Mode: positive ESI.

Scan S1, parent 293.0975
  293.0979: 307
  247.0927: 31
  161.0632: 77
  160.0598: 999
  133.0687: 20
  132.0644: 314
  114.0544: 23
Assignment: EDTA, O=C(O)CN(CCN(CC(=O)O)CC(=O)O)CC(=O)O; C10H16N2O8, [M+H]+. No standard was run. Likely class: Carboxylic acids and derivatives. RT = 0.3 min.
Fragment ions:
  132.0644 C5H10NO3+
  160.0598 C6H10NO4+ (*CCN(CC(=O)O)CC(=O)O)
  293.0979 C10H17N2O8+ precursor
Structure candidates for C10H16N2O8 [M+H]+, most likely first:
  EDTA, O=C(O)CN(CCN(CC(=O)O)CC(=O)O)CC(=O)O, p=0.94
  not listed, p=0.06

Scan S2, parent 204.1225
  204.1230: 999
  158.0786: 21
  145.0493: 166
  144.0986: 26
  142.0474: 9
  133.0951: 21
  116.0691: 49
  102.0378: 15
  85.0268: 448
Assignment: Ion formula C9H18NO4+; adduct and structure open. Likely class: Carboxylic acids and derivatives. RT = 0.3 min.
Fragment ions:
  85.0268 C4H5O2+
  116.0691 C5H10NO2+ (C4H8O2 lost)
  145.0493 C6H9O4+ (C3H9N lost)
  204.1230 C9H18NO4+ precursor

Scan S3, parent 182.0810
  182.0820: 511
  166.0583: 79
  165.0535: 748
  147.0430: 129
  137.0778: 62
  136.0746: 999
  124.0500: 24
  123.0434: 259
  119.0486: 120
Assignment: Tyrosine, C9H11NO3, [M+H]+, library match (level 2). SMILES NC(Cc1ccc(O)cc1)C(=O)O. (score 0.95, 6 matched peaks). RT = 0.4 min.
Fragment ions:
  119.0486 C8H7O+ (CH5NO2 lost)
  123.0434 C7H7O2+ (C2H5NO lost)
  136.0746 C8H10NO+ (CH2O2 lost)
  147.0430 C9H7O2+ (H2O + NH3 lost)
  165.0535 C9H9O3+ (NH3 lost)
  182.0820 C9H12NO3+ precursor

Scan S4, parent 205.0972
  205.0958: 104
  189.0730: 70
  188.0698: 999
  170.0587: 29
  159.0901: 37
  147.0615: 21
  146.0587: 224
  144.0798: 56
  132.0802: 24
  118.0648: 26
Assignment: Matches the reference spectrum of Tryptophan. Formula C11H12N2O2, ion [M+H]+, structure NC(Cc1c[nH]c2ccccc12)C(=O)O. The isomer O=C(O)CNCc1c[nH]c2ccccc12 fits about as well. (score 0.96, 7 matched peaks). RT = 1.4 min.
Fragment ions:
  118.0648 C8H8N+ (C3H5NO2 lost)
  132.0802 C9H10N+ (C2H3NO2 lost)
  144.0798 C10H10N+ (CH3NO2 lost)
  146.0587 C9H8NO+ (C2H5NO lost)
  159.0901 C10H11N2+ (CH2O2 lost)
  170.0587 C11H8NO+ (H2O + NH3 lost)
  188.0698 C11H10NO2+ (NH3 lost)
  205.0958 C11H13N2O2+ precursor

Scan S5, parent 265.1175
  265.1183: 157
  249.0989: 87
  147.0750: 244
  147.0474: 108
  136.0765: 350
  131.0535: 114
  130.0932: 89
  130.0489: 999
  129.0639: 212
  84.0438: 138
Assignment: Tentative: Phenylacetylglutamine (C13H16N2O4, [M+H]+), NC(=O)CCC(NC(=O)Cc1ccccc1)C(=O)O, or a close isomer. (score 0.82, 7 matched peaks). RT = 2.2 min.
Fragment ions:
  84.0438 C4H6NO+
  129.0639 C5H9N2O2+
  130.0489 C5H8NO3+
  136.0765 C8H10NO+
  147.0750 C5H11N2O3+
  265.1183 C13H17N2O4+ precursor

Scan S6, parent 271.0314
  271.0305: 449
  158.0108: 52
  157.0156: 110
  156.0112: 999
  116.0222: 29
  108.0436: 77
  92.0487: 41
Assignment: [M+H]+, C9H10N4O2S2, Cc1nnc(NS(=O)(=O)c2ccc(N)cc2)s1, sulfamethizole [level 2]. Compound class: Benzenoids / Benzene and substituted derivatives. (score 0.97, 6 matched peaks). RT = 2.5 min.
Fragment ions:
  92.0487 C6H6N+ (*c1ccc(N)cc1)
  108.0436 C6H6NO+
  156.0112 C6H6NO2S+ (*S(=O)(=O)c1ccc(N)cc1)
  271.0305 C9H11N4O2S2+ precursor

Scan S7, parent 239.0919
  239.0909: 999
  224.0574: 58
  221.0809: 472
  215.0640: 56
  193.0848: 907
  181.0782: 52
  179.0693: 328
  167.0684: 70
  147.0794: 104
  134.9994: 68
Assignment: Ion formula C12H15O5+; adduct and structure open. RT = 2.7 min.
Fragment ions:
  147.0794 C10H11O+ (C2H4O4 lost)
  167.0684 C9H11O3+ (C3H4O2 lost)
  179.0693 C10H11O3+ (C2H4O2 lost)
  193.0848 C11H13O3+ (CH2O2 lost)
  221.0809 C12H13O4+ (H2O lost)
  239.0909 C12H15O5+ precursor

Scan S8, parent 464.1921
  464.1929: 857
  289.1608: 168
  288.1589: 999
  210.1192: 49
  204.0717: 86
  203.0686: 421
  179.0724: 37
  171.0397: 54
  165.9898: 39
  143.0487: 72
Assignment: C23H30NO9+; most likely C23H29NO9 as [M+H]+. No structure assigned. Likely class: Organooxygen compounds. RT = 3.0 min.
Fragment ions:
  143.0487 C10H7O+
  203.0686 C12H11O3+
  288.1589 C17H22NO3+
  464.1929 C23H30NO9+ precursor
Structure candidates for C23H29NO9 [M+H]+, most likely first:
  COc1cc(C=CC=CC(=O)N2CCCCC2)ccc1OC1OC(C(=O)O)C(O)C(O)C1O (in silico), p=0.20
  not listed, p=0.80

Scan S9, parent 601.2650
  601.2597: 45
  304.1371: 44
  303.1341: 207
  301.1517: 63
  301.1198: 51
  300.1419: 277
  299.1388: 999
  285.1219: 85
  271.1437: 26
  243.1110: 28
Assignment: Ion formula C33H37N4O7+; adduct and structure open. Likely class: Tetrapyrroles and derivatives. RT = 3.6 min.
Fragment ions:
  285.1219 C16H17N2O3+

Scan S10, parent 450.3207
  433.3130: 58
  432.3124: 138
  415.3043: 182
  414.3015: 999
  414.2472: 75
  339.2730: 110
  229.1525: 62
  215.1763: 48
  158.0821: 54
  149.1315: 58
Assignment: [M+H]+ of C26H43NO5: Glycoursodeoxycholic acid, CC(CCC(=O)NCC(=O)O)C1CCC2C3C(O)CC4CC(O)CCC4(C)C3CCC12C, or an isomer much like it. Likely class: Steroids and steroid derivatives. RT = 3.8 min.
Fragment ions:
  149.1315 C11H17+
  158.0821 C7H12NO3+
  215.1763 C16H23+
  414.3015 C26H40NO3+ (2 H2O lost)
  432.3124 C26H42NO4+ (H2O lost)

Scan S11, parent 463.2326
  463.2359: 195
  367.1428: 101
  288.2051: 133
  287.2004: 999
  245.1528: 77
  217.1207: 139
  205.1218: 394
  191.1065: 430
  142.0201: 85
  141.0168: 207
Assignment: Ion formula C25H35O8+; adduct and structure open. RT = 3.8 min.
Fragment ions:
  141.0168 C6H5O4+
  191.1065 C12H15O2+
  205.1218 C13H17O2+
  217.1207 C14H17O2+
  245.1528 C16H21O2+
  287.2004 C19H27O2+
  463.2359 C25H35O8+ precursor

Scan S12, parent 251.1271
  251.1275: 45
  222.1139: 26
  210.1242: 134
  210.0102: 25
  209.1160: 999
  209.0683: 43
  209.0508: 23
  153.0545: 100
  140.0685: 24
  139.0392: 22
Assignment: Ion formula C14H19O4+; adduct and structure open. RT = 3.8 min.
Fragment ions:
  153.0545 C8H9O3+ (C6H10O lost)
  209.1160 C12H17O3+ (C2H2O lost)
  251.1275 C14H19O4+ precursor
Structure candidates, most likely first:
  CCCCCc1oc(CCC(=O)O)c(C(=O)O)c1C as [M+H-H2O]+, p=0.12
  (7-methoxy-2,2-dimethyl-3,4-dihydrochromen-6-yl) acetate, COc1cc2c(cc1OC(C)=O)CCC(C)(C)O2 as [M+H]+, p=0.10
  not listed, p=0.78

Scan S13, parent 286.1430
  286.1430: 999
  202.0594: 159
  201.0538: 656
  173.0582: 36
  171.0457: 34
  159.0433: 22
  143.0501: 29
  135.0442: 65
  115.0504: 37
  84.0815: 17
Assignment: Level 3: C17H19NO3 | [M+H]+ | Piperine or isomer | C(=O)(C=CC=Cc1ccc2c(c1)OCO2)N1CCCCC1. Class: Alkaloids and derivatives. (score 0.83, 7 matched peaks). RT = 3.9 min.
Fragment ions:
  135.0442 C8H7O2+
  143.0501 C10H7O+
  159.0433 C10H7O2+
  173.0582 C11H9O2+
  201.0538 C12H9O3+ (C5H11N lost)
  286.1430 C17H20NO3+ precursor

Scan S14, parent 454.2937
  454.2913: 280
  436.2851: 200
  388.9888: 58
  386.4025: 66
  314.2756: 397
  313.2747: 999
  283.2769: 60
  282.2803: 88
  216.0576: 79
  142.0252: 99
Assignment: [M+H]+ of LPE 16:0, C21H44NO7P (rule-based lipid annotation). Branching and the place of the chain on the backbone are not determined. RT = 4.3 min.
Fragment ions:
  142.0252 C2H9NO4P+
  282.2803 C18H36NO+
  313.2747 C19H37O3+
  454.2913 C21H45NO7P+ precursor

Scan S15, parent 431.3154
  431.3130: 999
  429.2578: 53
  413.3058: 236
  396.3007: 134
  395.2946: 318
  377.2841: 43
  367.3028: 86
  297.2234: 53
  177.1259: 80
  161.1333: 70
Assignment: Ion formula C27H43O4+; adduct and structure open. RT = 4.4 min.
Fragment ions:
  161.1333 C12H17+
  177.1259 C12H17O+
  377.2841 C27H37O+ (3 H2O lost)
  395.2946 C27H39O2+ (2 H2O lost)
  413.3058 C27H41O3+ (H2O lost)
  431.3130 C27H43O4+ precursor

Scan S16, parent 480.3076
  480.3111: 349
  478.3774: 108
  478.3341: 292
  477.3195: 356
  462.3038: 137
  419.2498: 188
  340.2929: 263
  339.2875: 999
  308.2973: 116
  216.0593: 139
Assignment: lysophosphatidylethanolamine; LPE 18:1; C23H46NO7P; [M+H]+. RT = 4.4 min.
Fragment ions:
  339.2875 C21H39O3+
  419.2498 C21H40O6P+ (C2H7NO lost)
  480.3111 C23H47NO7P+ precursor

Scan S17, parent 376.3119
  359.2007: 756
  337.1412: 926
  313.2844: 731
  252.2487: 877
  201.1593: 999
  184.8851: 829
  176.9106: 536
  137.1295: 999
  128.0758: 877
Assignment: Not annotated. RT = 5.3 min

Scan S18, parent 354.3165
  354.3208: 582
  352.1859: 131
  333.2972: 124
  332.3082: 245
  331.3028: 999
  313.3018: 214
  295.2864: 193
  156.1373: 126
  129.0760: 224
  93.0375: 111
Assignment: No confident match or formula. RT = 5.3 min

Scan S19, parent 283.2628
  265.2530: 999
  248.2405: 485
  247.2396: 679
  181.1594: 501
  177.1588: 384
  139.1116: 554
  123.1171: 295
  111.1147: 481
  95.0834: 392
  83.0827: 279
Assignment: Ion formula C18H35O2+; adduct and structure open. RT = 5.5 min.
Fragment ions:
  95.0834 C7H11+
  111.1147 C8H15+
  123.1171 C9H15+
  139.1116 C9H15O+
  181.1594 C12H21O+
  247.2396 C18H31+ (2 H2O lost)
  265.2530 C18H33O+ (H2O lost)

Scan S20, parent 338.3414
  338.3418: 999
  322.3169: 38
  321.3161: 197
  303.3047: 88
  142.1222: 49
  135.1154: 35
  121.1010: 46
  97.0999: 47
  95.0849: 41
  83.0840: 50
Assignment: C22H44NO+; most likely C22H43NO as [M+H]+. No structure assigned. Likely class: Fatty Acyls. RT = 5.9 min.
Fragment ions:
  83.0840 C6H11+
  95.0849 C7H11+
  97.0999 C7H13+
  121.1010 C9H13+
  135.1154 C10H15+
  142.1222 C8H16NO+
  303.3047 C22H39+ (H2O + NH3 lost)
  321.3161 C22H41O+ (NH3 lost)
  338.3418 C22H44NO+ precursor

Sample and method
Organism or sample type: Homo sapiens
MS platform: maXis
Data set: DrugMetabolism
